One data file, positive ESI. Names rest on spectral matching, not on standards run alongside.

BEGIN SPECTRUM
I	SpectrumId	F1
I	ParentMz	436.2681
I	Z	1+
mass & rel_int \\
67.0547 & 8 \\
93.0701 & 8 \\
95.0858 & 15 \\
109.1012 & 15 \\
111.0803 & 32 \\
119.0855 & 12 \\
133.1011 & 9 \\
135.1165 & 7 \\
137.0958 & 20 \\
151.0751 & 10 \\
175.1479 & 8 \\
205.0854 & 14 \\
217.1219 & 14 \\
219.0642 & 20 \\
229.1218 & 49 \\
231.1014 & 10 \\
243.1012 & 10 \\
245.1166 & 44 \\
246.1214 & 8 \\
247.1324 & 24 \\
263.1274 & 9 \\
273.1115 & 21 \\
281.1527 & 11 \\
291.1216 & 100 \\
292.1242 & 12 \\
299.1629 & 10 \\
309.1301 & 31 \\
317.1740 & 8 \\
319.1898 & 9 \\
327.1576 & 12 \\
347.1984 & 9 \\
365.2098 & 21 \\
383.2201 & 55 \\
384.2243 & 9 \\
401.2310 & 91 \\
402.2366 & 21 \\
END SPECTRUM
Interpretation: Likely formula C24H34O6 ([M+NH4]+, ion C24H38NO6+). Confidence 0.99. Elutes at 9.4 min.
Candidates for C24H34O6 [M+NH4]+, with the chance of each: CJ-13, COc1cc(OC)c2c(c1)C(CCCCCCC1CCC3(CCC(C)O3)O1)OC2=O (9%); COc1cc(OC)c2c(c1)C(CCCCCC(=O)CCCC1CCC(C)O1)OC2=O (7%); COc1cc(OC)c2c(c1)C(CCCCCC1CCCC3(CCC(C)O3)O1)OC2=O (3%); other (81%)
Fragment ions: 401.2310 C24H33O5+ loss of H2O + NH3; 383.2201 C24H31O4+ loss of 2 H2O + NH3; 365.2098 C24H29O3+ loss of H9NO3; 319.1898 C19H27O4+ loss of C5H11NO2; 317.1740 C19H25O4+ loss of C5H13NO2; 291.1216 C16H19O5+ loss of C8H19NO; 263.1274 C15H19O4+ loss of C9H19NO2; 247.1324 C15H19O3+ loss of C9H19NO3; 245.1166 C15H17O3+ loss of C9H21NO3; 231.1014 C14H15O3+; 229.1218 C15H17O2+; 219.0642 C12H11O4+; 217.1219 C14H17O2+; 205.0854 C12H13O3+; 175.1479 C13H19+; 151.0751 C9H11O2+; 137.0958 C9H13O+; 135.1165 C10H15+; 133.1011 C10H13+; 119.0855 C9H11+; 111.0803 C7H11O+; 109.1012 C8H13+; 95.0858 C7H11+; 93.0701 C7H9+; 67.0547 C5H7+

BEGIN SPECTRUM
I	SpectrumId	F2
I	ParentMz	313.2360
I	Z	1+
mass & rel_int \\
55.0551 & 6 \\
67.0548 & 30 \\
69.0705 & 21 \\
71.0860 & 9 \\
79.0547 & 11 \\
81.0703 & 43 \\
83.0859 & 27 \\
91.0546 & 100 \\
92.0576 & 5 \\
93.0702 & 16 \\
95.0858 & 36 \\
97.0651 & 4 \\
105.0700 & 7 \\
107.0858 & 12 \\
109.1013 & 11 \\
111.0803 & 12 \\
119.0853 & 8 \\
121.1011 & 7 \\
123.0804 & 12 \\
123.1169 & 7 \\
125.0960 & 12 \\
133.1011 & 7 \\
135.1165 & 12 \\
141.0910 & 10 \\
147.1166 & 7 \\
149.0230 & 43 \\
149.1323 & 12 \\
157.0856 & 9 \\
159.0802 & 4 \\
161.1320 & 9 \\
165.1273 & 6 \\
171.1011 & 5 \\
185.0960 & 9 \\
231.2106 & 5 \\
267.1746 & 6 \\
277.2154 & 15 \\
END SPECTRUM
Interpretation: Ion formula C18H33O4+; adduct and structure open. Confidence 1.00. Elutes at 9.4 min.
Fragment ions: 277.2154 C18H29O2+ loss of 2 H2O; 231.2106 C17H27+ loss of CH6O4; 171.1011 C9H15O3+ loss of C9H18O; 165.1273 C11H17O+ loss of C7H16O3; 161.1320 C12H17+ loss of C6H16O4; 159.0802 C11H11O+ loss of C7H22O3; 157.0856 C8H13O3+ loss of C10H20O; 149.1323 C11H17+ loss of C7H16O4; 147.1166 C11H15+ loss of C7H18O4; 141.0910 C8H13O2+ loss of C10H20O2; 135.1165 C10H15+ loss of C8H18O4; 133.1011 C10H13+ loss of C8H20O4; 125.0960 C8H13O+ loss of C10H20O3; 123.1169 C9H15+ loss of C9H18O4; 123.0804 C8H11O+ loss of C10H22O3; 121.1011 C9H13+ loss of C9H20O4; 119.0853 C9H11+ loss of C9H22O4; 111.0803 C7H11O+; 109.1013 C8H13+; 107.0858 C8H11+; 105.0700 C8H9+; 97.0651 C6H9O+; 95.0858 C7H11+; 93.0702 C7H9+; 91.0546 C7H7+; 83.0859 C6H11+; 81.0703 C6H9+; 79.0547 C6H7+; 71.0860 C5H11+; 69.0705 C5H9+; 67.0548 C5H7+; 55.0551 C4H7+

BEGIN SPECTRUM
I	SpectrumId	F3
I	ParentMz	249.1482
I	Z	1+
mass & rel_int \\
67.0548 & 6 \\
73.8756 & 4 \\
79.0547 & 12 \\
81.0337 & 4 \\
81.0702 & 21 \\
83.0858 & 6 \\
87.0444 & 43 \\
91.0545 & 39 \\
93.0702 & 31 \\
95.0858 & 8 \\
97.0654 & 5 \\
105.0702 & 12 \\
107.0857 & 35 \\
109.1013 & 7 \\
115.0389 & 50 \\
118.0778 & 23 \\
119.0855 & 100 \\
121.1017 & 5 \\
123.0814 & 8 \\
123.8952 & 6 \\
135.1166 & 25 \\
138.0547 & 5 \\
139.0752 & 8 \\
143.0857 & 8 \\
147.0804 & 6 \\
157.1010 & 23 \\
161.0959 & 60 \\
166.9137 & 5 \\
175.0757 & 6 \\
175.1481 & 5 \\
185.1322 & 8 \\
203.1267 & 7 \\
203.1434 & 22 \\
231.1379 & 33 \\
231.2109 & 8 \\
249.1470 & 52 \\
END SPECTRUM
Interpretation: No annotation. Elutes at 9.3 min.

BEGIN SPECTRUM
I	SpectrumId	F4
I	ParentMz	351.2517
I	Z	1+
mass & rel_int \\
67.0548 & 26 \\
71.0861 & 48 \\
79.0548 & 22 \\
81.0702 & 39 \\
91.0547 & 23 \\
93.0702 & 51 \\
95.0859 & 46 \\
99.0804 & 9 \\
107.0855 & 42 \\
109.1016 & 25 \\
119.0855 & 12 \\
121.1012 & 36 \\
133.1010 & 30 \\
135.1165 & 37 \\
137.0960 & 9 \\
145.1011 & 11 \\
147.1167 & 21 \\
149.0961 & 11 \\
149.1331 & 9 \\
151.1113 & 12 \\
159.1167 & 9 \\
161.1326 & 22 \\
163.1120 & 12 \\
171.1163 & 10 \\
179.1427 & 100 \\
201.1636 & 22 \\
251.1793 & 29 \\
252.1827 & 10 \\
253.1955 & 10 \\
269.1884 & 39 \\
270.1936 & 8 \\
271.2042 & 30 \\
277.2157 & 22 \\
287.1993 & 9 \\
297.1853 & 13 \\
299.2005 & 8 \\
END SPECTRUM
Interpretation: Ion formula C21H35O4+; adduct and structure open. Confidence 1.00. Elutes at 9.3 min.
Fragment ions: 299.2005 C20H27O2+ loss of CH8O2; 287.1993 C19H27O2+ loss of C2H8O2; 277.2157 C18H29O2+ loss of C3H6O2; 253.1955 C19H25+ loss of C2H10O4; 251.1793 C19H23+ loss of C2H12O4; 201.1636 C15H21+ loss of C6H14O4; 179.1427 C12H19O+ loss of C9H16O3; 171.1163 C13H15+ loss of C8H20O4; 163.1120 C11H15O+ loss of C10H20O3; 161.1326 C12H17+ loss of C9H18O4; 159.1167 C12H15+ loss of C9H20O4; 151.1113 C10H15O+; 149.1331 C11H17+; 149.0961 C10H13O+; 147.1167 C11H15+; 145.1011 C11H13+; 137.0960 C9H13O+; 135.1165 C10H15+; 133.1010 C10H13+; 121.1012 C9H13+; 119.0855 C9H11+; 109.1016 C8H13+; 107.0855 C8H11+; 99.0804 C6H11O+; 95.0859 C7H11+; 93.0702 C7H9+; 91.0547 C7H7+; 81.0702 C6H9+; 79.0548 C6H7+; 71.0861 C5H11+; 67.0548 C5H7+

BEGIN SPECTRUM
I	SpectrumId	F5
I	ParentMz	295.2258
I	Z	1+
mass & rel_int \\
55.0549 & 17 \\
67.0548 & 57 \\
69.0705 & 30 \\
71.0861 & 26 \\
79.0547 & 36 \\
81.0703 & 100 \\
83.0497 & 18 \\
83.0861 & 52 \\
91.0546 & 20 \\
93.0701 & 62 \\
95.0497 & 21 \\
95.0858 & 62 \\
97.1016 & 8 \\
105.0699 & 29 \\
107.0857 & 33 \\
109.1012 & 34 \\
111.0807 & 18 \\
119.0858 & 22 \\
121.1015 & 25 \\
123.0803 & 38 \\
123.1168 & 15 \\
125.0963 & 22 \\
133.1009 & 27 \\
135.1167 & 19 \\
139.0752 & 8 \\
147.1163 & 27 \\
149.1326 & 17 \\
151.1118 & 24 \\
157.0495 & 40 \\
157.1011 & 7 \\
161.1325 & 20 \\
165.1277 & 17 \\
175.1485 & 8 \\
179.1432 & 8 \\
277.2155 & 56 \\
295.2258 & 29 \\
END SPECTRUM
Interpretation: Ion formula C18H31O3+; adduct and structure open. Confidence 1.00. Elutes at 9.3 min.
Fragment ions: 295.2258 C18H31O3+ (precursor); 277.2155 C18H29O2+ loss of H2O; 179.1432 C12H19O+ loss of C6H12O2; 175.1485 C13H19+ loss of C5H12O3; 165.1277 C11H17O+ loss of C7H14O2; 161.1325 C12H17+ loss of C6H14O3; 157.1011 C12H13+ loss of C6H18O3; 151.1118 C10H15O+ loss of C8H16O2; 149.1326 C11H17+ loss of C7H14O3; 147.1163 C11H15+ loss of C7H16O3; 139.0752 C8H11O2+ loss of C10H20O; 135.1167 C10H15+ loss of C8H16O3; 133.1009 C10H13+ loss of C8H18O3; 125.0963 C8H13O+ loss of C10H18O2; 123.1168 C9H15+ loss of C9H16O3; 123.0803 C8H11O+ loss of C10H20O2; 121.1015 C9H13+ loss of C9H18O3; 119.0858 C9H11+ loss of C9H20O3; 111.0807 C7H11O+ loss of C11H20O2; 109.1012 C8H13+ loss of C10H18O3; 107.0857 C8H11+ loss of C10H20O3; 105.0699 C8H9+ loss of C10H22O3; 97.1016 C7H13+ loss of C11H18O3; 95.0858 C7H11+; 95.0497 C6H7O+; 93.0701 C7H9+; 91.0546 C7H7+; 83.0861 C6H11+; 83.0497 C5H7O+; 81.0703 C6H9+; 79.0547 C6H7+; 71.0861 C5H11+; 69.0705 C5H9+; 67.0548 C5H7+; 55.0549 C4H7+

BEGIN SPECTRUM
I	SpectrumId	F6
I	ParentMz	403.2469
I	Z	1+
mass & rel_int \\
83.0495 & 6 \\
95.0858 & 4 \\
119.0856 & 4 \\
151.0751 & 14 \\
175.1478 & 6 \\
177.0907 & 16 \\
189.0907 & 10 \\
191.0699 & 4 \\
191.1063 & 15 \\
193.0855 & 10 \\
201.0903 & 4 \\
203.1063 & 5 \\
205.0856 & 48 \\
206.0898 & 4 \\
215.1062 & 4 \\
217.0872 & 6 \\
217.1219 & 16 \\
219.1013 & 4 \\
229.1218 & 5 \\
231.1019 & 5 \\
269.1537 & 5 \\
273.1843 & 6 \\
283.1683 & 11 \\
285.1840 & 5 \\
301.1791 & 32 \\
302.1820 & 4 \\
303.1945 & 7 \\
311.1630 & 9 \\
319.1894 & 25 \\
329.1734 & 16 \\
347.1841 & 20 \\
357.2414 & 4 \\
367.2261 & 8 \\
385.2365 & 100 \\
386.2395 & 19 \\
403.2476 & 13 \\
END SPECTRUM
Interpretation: Ion formula C24H35O5+; adduct and structure open. Confidence 1.00. Elutes at 9.1 min.
Fragment ions: 403.2476 C24H35O5+ (precursor); 385.2365 C24H33O4+ loss of H2O; 367.2261 C24H31O3+ loss of 2 H2O; 347.1841 C20H27O5+ loss of C4H8; 329.1734 C20H25O4+ loss of C4H10O; 319.1894 C19H27O4+ loss of C5H8O; 303.1945 C19H27O3+ loss of C5H8O2; 301.1791 C19H25O3+ loss of C5H10O2; 285.1840 C19H25O2+ loss of C5H10O3; 283.1683 C19H23O2+ loss of C5H12O3; 273.1843 C18H25O2+ loss of C6H10O3; 269.1537 C18H21O2+ loss of C6H14O3; 231.1019 C14H15O3+ loss of C10H20O2; 229.1218 C15H17O2+ loss of C9H18O3; 219.1013 C13H15O3+ loss of C11H20O2; 217.1219 C14H17O2+ loss of C10H18O3; 205.0856 C12H13O3+ loss of C12H22O2; 203.1063 C13H15O2+; 193.0855 C11H13O3+; 191.1063 C12H15O2+; 189.0907 C12H13O2+; 177.0907 C11H13O2+; 175.1478 C13H19+; 151.0751 C9H11O2+; 119.0856 C9H11+; 95.0858 C7H11+; 83.0495 C5H7O+

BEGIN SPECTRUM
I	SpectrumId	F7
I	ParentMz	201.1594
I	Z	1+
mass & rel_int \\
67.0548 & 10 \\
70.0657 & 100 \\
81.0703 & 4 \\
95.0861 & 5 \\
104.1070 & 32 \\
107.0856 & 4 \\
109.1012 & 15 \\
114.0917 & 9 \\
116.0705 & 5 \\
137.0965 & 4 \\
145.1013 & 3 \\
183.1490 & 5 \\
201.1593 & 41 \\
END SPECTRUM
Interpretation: Ion formula probably C10H21N2O2+. Confidence 0.88. Elutes at 9.3 min.
Fragment ions: 201.1593 C10H21N2O2+ (precursor); 183.1490 C10H19N2O+ loss of H2O; 116.0705 C5H10NO2+ loss of C5H11N; 114.0917 C6H12NO+ loss of C4H9NO; 109.1012 C8H13+ loss of C2H8N2O2; 104.1070 C5H14NO+ loss of C5H7NO; 95.0861 C7H11+ loss of C3H10N2O2; 81.0703 C6H9+ loss of C4H12N2O2; 70.0657 C4H8N+ loss of C6H13NO2; 67.0548 C5H7+ loss of C5H14N2O2

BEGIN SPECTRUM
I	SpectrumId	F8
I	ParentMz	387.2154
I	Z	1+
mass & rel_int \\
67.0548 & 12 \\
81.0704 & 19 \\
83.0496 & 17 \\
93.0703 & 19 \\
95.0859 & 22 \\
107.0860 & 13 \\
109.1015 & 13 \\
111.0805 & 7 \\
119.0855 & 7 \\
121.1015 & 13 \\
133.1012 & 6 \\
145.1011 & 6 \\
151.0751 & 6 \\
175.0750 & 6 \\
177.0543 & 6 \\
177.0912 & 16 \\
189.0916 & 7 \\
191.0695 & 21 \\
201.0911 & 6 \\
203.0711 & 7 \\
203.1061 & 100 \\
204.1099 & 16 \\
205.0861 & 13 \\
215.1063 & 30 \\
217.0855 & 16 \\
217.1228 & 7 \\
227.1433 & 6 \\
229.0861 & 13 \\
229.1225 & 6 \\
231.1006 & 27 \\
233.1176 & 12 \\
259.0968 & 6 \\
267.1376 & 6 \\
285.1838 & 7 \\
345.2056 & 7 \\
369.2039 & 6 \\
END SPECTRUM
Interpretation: Ion formula C23H31O5+; adduct and structure open. Confidence 1.00. Elutes at 9.1 min.
Fragment ions: 345.2056 C21H29O4+ loss of C2H2O; 285.1838 C19H25O2+ loss of C4H6O3; 267.1376 C18H19O2+ loss of C5H12O3; 259.0968 C15H15O4+ loss of C8H16O; 233.1176 C14H17O3+ loss of C9H14O2; 231.1006 C14H15O3+ loss of C9H16O2; 229.1225 C15H17O2+ loss of C8H14O3; 229.0861 C14H13O3+ loss of C9H18O2; 227.1433 C16H19O+ loss of C7H12O4; 217.1228 C14H17O2+ loss of C9H14O3; 217.0855 C13H13O3+ loss of C10H18O2; 215.1063 C14H15O2+ loss of C9H16O3; 205.0861 C12H13O3+ loss of C11H18O2; 203.1061 C13H15O2+ loss of C10H16O3; 203.0711 C12H11O3+ loss of C11H20O2; 201.0911 C13H13O2+ loss of C10H18O3; 191.0695 C11H11O3+ loss of C12H20O2; 189.0916 C12H13O2+ loss of C11H18O3; 177.0912 C11H13O2+; 177.0543 C10H9O3+; 175.0750 C11H11O2+; 151.0751 C9H11O2+; 145.1011 C11H13+; 133.1012 C10H13+; 121.1015 C9H13+; 119.0855 C9H11+; 111.0805 C7H11O+; 109.1015 C8H13+; 107.0860 C8H11+; 95.0859 C7H11+; 93.0703 C7H9+; 83.0496 C5H7O+; 81.0704 C6H9+; 67.0548 C5H7+

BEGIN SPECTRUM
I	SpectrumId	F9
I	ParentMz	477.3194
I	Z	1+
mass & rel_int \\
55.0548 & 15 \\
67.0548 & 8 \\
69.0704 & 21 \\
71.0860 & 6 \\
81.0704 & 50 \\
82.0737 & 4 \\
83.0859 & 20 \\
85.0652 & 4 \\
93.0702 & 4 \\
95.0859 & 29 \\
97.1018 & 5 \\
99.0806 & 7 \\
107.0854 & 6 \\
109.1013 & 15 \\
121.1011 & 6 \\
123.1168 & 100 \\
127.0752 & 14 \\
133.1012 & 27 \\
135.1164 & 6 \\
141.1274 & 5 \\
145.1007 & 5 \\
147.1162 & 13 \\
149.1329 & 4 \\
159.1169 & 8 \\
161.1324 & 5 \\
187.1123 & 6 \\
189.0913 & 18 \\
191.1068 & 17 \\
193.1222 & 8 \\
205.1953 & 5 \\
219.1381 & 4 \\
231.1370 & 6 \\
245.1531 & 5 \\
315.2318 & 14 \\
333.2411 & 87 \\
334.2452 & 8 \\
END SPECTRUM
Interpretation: Ion formula C28H45O6+; adduct and structure open. Confidence 0.95. Elutes at 9.3 min.
Fragment ions: 333.2411 C21H33O3+ loss of C7H12O3; 315.2318 C21H31O2+ loss of C7H14O4; 245.1531 C16H21O2+; 231.1370 C15H19O2+; 219.1381 C14H19O2+; 205.1953 C15H25+; 193.1222 C12H17O2+; 191.1068 C12H15O2+; 189.0913 C12H13O2+; 187.1123 C13H15O+; 161.1324 C12H17+; 159.1169 C12H15+; 149.1329 C11H17+; 147.1162 C11H15+; 145.1007 C11H13+; 141.1274 C9H17O+; 135.1164 C10H15+; 133.1012 C10H13+; 127.0752 C7H11O2+; 123.1168 C9H15+; 121.1011 C9H13+; 109.1013 C8H13+; 107.0854 C8H11+; 99.0806 C6H11O+; 97.1018 C7H13+; 95.0859 C7H11+; 93.0702 C7H9+; 85.0652 C5H9O+; 83.0859 C6H11+; 81.0704 C6H9+; 71.0860 C5H11+; 69.0704 C5H9+; 67.0548 C5H7+; 55.0548 C4H7+

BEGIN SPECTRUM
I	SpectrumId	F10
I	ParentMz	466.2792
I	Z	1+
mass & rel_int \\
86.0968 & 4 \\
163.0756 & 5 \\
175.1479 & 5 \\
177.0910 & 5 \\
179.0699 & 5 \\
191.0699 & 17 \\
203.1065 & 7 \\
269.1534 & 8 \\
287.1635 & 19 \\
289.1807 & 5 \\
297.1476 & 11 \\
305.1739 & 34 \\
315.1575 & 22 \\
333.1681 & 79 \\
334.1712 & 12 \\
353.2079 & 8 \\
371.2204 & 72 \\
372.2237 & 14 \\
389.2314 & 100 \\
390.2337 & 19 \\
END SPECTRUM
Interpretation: Likely formula C25H36O7 ([M+NH4]+, ion C25H40NO7+). Confidence 0.98. Elutes at 9.3 min.
Candidates for C25H36O7 [M+NH4]+, with the chance of each: COc1cc(O)cc2c1C(=O)OC2CCCCCCCCCC(=O)CCC(C)OC(C)=O (in silico) (9%); COc1cc(OC(C)=O)cc2c1C(=O)OC2CCCCCCCCCC(=O)CCC(C)O (6%); other (85%)
Fragment ions: 389.2314 C23H33O5+ loss of C2H7NO2; 371.2204 C23H31O4+ loss of C2H9NO3; 305.1739 C18H25O4+ loss of C7H15NO3; 289.1807 C18H25O3+ loss of C7H15NO4; 287.1635 C18H23O3+ loss of C7H17NO4; 203.1065 C13H15O2+; 191.0699 C11H11O3+; 179.0699 C10H11O3+; 177.0910 C11H13O2+; 175.1479 C13H19+; 163.0756 C10H11O2+

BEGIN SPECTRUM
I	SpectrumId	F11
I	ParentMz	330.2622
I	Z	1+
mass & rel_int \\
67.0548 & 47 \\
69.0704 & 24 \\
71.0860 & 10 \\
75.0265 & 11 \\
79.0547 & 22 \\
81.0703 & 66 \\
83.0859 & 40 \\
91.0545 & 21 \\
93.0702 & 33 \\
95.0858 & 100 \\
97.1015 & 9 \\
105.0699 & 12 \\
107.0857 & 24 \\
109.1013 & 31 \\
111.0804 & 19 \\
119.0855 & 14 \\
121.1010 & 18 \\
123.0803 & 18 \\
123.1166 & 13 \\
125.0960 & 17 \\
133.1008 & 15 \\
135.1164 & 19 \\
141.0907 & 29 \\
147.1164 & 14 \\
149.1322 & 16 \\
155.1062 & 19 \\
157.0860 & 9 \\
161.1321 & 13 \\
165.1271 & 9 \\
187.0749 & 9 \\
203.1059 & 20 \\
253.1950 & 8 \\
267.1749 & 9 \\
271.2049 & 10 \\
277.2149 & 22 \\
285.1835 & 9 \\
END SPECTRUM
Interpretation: Likely formula C18H32O4 ([M+NH4]+, ion C18H36NO4+). Confidence 0.94. Elutes at 9.4 min.
Fragment ions: 277.2149 C18H29O2+ loss of 2 H2O + NH3; 165.1271 C11H17O+ loss of C7H19NO3; 161.1321 C12H17+ loss of C6H19NO4; 157.0860 C8H13O3+ loss of C10H23NO; 155.1062 C9H15O2+ loss of C9H21NO2; 149.1322 C11H17+ loss of C7H19NO4; 147.1164 C11H15+ loss of C7H21NO4; 141.0907 C8H13O2+ loss of C10H23NO2; 135.1164 C10H15+ loss of C8H21NO4; 133.1008 C10H13+ loss of C8H23NO4; 125.0960 C8H13O+; 123.1166 C9H15+; 123.0803 C8H11O+; 121.1010 C9H13+; 119.0855 C9H11+; 111.0804 C7H11O+; 109.1013 C8H13+; 107.0857 C8H11+; 105.0699 C8H9+; 97.1015 C7H13+; 95.0858 C7H11+; 93.0702 C7H9+; 91.0545 C7H7+; 83.0859 C6H11+; 81.0703 C6H9+; 79.0547 C6H7+; 71.0860 C5H11+; 69.0704 C5H9+; 67.0548 C5H7+

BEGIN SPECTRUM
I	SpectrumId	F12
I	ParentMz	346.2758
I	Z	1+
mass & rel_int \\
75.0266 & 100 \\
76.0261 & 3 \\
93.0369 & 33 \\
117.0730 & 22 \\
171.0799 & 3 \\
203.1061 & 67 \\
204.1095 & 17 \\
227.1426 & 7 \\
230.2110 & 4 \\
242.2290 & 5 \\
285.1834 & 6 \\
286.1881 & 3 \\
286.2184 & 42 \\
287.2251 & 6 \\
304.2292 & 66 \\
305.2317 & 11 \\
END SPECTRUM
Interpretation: Unknown. Elutes at 9.2 min.

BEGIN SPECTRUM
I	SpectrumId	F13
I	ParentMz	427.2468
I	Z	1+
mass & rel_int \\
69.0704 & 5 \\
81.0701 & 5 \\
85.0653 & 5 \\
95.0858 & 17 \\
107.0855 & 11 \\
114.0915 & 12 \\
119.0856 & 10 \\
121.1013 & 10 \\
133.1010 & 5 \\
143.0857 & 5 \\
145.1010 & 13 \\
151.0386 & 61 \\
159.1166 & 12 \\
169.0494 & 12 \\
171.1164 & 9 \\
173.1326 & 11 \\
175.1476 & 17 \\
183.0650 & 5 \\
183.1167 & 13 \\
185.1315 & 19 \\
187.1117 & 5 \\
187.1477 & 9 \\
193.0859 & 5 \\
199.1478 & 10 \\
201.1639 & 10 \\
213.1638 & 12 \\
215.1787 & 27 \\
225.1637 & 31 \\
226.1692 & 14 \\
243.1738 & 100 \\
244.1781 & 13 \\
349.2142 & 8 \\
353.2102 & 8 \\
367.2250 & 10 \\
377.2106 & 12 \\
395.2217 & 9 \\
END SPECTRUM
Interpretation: Ion formula C26H35O5+; adduct and structure open. Confidence 0.99. Elutes at 9.2 min.
Fragment ions: 395.2217 C25H31O4+ loss of CH4O; 377.2106 C25H29O3+ loss of CH6O2; 353.2102 C23H29O3+ loss of C3H6O2; 243.1738 C17H23O+ loss of C9H12O4; 225.1637 C17H21+; 215.1787 C16H23+; 213.1638 C16H21+; 201.1639 C15H21+; 199.1478 C15H19+; 193.0859 C11H13O3+; 187.1477 C14H19+; 187.1117 C13H15O+; 183.1167 C14H15+; 183.0650 C9H11O4+; 175.1476 C13H19+; 173.1326 C13H17+; 171.1164 C13H15+; 169.0494 C8H9O4+; 159.1166 C12H15+; 151.0386 C8H7O3+; 145.1010 C11H13+; 143.0857 C11H11+; 133.1010 C10H13+; 121.1013 C9H13+; 119.0856 C9H11+; 107.0855 C8H11+; 95.0858 C7H11+; 85.0653 C5H9O+; 81.0701 C6H9+; 69.0704 C5H9+

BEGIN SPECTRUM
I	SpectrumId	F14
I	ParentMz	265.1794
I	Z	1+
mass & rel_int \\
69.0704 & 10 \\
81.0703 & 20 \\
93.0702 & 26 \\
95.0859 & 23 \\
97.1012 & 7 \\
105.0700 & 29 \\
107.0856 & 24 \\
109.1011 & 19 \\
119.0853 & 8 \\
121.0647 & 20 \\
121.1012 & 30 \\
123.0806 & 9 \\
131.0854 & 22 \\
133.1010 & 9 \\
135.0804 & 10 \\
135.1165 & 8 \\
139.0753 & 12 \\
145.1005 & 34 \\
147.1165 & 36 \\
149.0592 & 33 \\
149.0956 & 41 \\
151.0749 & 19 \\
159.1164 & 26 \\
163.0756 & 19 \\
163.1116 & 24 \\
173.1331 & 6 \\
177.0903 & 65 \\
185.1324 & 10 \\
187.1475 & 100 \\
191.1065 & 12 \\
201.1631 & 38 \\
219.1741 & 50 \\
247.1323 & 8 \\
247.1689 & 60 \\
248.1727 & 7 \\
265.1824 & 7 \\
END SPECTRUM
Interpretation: Ion formula C16H25O3+; adduct and structure open. Confidence 1.00. Elutes at 9.3 min.
Fragment ions: 265.1824 C16H25O3+ (precursor); 247.1689 C16H23O2+ loss of H2O; 219.1741 C15H23O+ loss of CH2O2; 201.1631 C15H21+ loss of CH2O2 + H2O; 191.1065 C12H15O2+ loss of C4H10O; 187.1475 C14H19+ loss of C2H6O3; 185.1324 C14H17+ loss of C2H8O3; 177.0903 C11H13O2+ loss of C5H12O; 173.1331 C13H17+ loss of C3H8O3; 163.1116 C11H15O+ loss of C5H10O2; 163.0756 C10H11O2+ loss of C6H14O; 159.1164 C12H15+ loss of C4H10O3; 151.0749 C9H11O2+ loss of C7H14O; 149.0956 C10H13O+ loss of C6H12O2; 149.0592 C9H9O2+ loss of C7H16O; 147.1165 C11H15+ loss of C5H10O3; 145.1005 C11H13+ loss of C5H12O3; 139.0753 C8H11O2+ loss of C8H14O; 135.1165 C10H15+ loss of C6H10O3; 135.0804 C9H11O+ loss of C7H14O2; 133.1010 C10H13+ loss of C6H12O3; 131.0854 C10H11+ loss of C6H14O3; 123.0806 C8H11O+ loss of C8H14O2; 121.1012 C9H13+ loss of C7H12O3; 121.0647 C8H9O+ loss of C8H16O2; 119.0853 C9H11+ loss of C7H14O3; 109.1011 C8H13+ loss of C8H12O3; 107.0856 C8H11+ loss of C8H14O3; 105.0700 C8H9+ loss of C8H16O3; 97.1012 C7H13+ loss of C9H12O3; 95.0859 C7H11+ loss of C9H14O3; 93.0702 C7H9+ loss of C9H16O3; 81.0703 C6H9+ loss of C10H16O3; 69.0704 C5H9+ loss of C11H16O3

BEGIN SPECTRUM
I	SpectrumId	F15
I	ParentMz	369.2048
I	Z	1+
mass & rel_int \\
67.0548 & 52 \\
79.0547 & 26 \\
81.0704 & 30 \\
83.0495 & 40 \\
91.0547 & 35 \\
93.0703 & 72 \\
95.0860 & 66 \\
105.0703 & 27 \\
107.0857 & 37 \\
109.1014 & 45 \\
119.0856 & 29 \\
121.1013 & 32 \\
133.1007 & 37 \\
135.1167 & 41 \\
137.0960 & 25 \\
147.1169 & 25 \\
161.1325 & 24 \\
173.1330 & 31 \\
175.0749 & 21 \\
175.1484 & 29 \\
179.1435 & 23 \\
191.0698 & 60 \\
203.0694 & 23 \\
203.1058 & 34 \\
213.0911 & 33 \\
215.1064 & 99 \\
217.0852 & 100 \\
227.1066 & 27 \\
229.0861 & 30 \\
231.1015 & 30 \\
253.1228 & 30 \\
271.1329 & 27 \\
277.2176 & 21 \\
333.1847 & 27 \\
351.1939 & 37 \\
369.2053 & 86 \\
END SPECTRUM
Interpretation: Ion formula C23H29O4+; adduct and structure open. Confidence 0.99. Elutes at 9.4 min.
Fragment ions: 369.2053 C23H29O4+ (precursor); 351.1939 C23H27O3+ loss of H2O; 333.1847 C23H25O2+ loss of 2 H2O; 271.1329 C17H19O3+ loss of C6H10O; 253.1228 C17H17O2+ loss of C6H12O2; 231.1015 C14H15O3+ loss of C9H14O; 229.0861 C14H13O3+ loss of C9H16O; 227.1066 C15H15O2+ loss of C8H14O2; 217.0852 C13H13O3+ loss of C10H16O; 215.1064 C14H15O2+ loss of C9H14O2; 213.0911 C14H13O2+ loss of C9H16O2; 203.1058 C13H15O2+ loss of C10H14O2; 203.0694 C12H11O3+ loss of C11H18O; 191.0698 C11H11O3+ loss of C12H18O; 179.1435 C12H19O+ loss of C11H10O3; 175.1484 C13H19+ loss of C10H10O4; 175.0749 C11H11O2+ loss of C12H18O2; 173.1330 C13H17+ loss of C10H12O4; 161.1325 C12H17+; 147.1169 C11H15+; 137.0960 C9H13O+; 135.1167 C10H15+; 133.1007 C10H13+; 121.1013 C9H13+; 119.0856 C9H11+; 109.1014 C8H13+; 107.0857 C8H11+; 105.0703 C8H9+; 95.0860 C7H11+; 93.0703 C7H9+; 91.0547 C7H7+; 83.0495 C5H7O+; 81.0704 C6H9+; 79.0547 C6H7+; 67.0548 C5H7+

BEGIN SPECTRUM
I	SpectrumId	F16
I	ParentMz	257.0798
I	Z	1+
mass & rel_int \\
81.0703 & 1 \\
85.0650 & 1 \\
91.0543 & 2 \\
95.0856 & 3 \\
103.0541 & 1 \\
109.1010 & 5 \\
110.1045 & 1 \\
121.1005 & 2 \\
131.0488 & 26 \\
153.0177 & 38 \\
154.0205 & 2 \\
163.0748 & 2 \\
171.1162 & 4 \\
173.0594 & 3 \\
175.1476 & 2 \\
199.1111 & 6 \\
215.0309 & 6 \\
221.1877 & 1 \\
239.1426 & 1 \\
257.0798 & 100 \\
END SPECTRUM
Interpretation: C15H12O4, [M+H]+: Pinocembrin or an isomer (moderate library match). O=C1CC(c2ccccc2)Oc2cc(O)cc(O)c21. Compound class: Flavonoids. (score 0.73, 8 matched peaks). Elutes at 9.2 min.
Fragment ions: 257.0798 C15H13O4+ (precursor); 173.0594 C11H9O2+ loss of C4H4O2; 153.0177 C7H5O4+ loss of C8H8; 131.0488 C9H7O+ loss of C6H6O3; 103.0541 C8H7+ loss of C7H6O4

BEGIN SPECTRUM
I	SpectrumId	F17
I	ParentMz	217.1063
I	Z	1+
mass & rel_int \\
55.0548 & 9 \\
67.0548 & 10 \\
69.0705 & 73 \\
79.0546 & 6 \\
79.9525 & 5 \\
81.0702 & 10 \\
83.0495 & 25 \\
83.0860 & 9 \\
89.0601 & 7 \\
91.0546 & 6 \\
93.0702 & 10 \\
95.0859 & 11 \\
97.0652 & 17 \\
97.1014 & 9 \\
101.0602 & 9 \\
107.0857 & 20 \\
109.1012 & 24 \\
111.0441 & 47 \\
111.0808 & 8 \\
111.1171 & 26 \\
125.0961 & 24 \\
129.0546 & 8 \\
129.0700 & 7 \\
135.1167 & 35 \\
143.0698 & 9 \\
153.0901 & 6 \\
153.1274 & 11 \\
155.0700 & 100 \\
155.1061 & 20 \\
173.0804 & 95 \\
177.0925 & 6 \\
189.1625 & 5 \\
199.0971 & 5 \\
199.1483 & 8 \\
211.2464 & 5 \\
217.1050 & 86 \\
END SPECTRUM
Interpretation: No annotation. Elutes at 9.1 min.

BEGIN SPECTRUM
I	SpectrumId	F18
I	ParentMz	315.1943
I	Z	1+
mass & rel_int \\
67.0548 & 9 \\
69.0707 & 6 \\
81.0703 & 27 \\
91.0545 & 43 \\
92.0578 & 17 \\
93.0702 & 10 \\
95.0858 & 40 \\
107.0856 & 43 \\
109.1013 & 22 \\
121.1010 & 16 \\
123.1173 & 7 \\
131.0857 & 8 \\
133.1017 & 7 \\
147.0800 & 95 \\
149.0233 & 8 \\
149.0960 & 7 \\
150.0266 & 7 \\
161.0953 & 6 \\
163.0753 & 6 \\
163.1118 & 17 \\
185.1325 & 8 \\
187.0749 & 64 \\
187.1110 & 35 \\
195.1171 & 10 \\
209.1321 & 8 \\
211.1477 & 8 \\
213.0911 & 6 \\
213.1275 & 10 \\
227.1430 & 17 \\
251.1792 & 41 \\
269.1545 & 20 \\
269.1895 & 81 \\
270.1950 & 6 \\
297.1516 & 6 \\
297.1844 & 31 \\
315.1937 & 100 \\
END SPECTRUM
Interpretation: Unassigned. Elutes at 9.2 min.

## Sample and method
Organisms in the study include: Bacteria, Fungi
Instrument: Q Exactive Plus
Material: building material coupon swab
Setting: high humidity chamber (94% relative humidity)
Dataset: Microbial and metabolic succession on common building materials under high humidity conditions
